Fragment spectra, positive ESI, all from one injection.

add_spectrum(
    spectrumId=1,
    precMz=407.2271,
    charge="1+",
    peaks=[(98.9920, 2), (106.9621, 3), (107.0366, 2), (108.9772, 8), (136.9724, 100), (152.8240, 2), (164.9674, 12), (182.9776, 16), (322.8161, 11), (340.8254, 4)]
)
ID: Ion C20H39O4S2+, likely [M+H]+ of C20H38O4S2; structure open. Observed at 680 s.
Annotated peaks: 182.9776 = C4H7O4S2+; 164.9674 = C4H5O3S2+; 136.9724 = C3H5O2S2+; 108.9772 = C2H5OS2+
Chance of each structure for C20H38O4S2 [M+H]+: CCCCC(CC)COC(=O)CSSCC(=O)OCC(CC)CCCC 0.08; CC(C)CCCCCOC(=O)CSSCC(=O)OCCCCCC(C)C 0.05; CCCCCCCCCCCCCCCCOC(=O)CSSCC(=O)O (in silico) 0.04; CC(C)CCC(C)COC(=O)CSSCC(=O)OCC(C)CCC(C)C 0.03; CCCCC(CCC)OC(=O)CSSCC(=O)OC(CCC)CCCC 0.03; not listed 0.77

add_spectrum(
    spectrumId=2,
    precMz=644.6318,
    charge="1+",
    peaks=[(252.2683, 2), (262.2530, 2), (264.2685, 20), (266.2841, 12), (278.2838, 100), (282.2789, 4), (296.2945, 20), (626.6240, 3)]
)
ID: Composition C43H82NO2+; not identified further. Likely class: Sphingolipids. Observed at 1484 s.
Annotated peaks: 296.2945 = C19H38NO+; 278.2838 = C19H36N+; 266.2841 = C18H36N+; 264.2685 = C18H34N+

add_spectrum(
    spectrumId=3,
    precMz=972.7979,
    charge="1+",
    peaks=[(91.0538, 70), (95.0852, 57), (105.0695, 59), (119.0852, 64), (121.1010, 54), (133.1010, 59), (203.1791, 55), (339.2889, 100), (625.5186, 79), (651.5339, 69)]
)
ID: triacylglycerol; TG 60:10; C63H102O6; [M+NH4]+. Observed at 1628 s.
Annotated peaks: 651.5339 = C43H71O4+; 625.5186 = C41H69O4+; 339.2889 = C21H39O3+; 203.1791 = C15H23+; 133.1010 = C10H13+; 121.1010 = C9H13+; 119.0852 = C9H11+; 105.0695 = C8H9+; 95.0852 = C7H11+; 91.0538 = C7H7+

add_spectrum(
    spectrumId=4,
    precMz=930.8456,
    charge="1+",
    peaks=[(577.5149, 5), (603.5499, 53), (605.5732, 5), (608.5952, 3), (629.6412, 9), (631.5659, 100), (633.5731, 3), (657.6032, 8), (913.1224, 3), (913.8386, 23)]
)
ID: Tentative composition C59H112NO6+. Observed at 1711 s.
Annotated peaks: 657.6032 = C40H81O6+; 631.5659 = C41H75O4+

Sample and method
Organism or sample type: Homo sapiens
Mass spectrometer: LTQ Velos ETD
Study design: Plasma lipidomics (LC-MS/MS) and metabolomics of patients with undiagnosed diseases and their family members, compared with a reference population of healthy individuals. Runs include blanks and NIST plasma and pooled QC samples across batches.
Method: LC-MS/MS lipidomics, positive mode
Clinical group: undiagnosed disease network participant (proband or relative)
Material: blood plasma
Dataset: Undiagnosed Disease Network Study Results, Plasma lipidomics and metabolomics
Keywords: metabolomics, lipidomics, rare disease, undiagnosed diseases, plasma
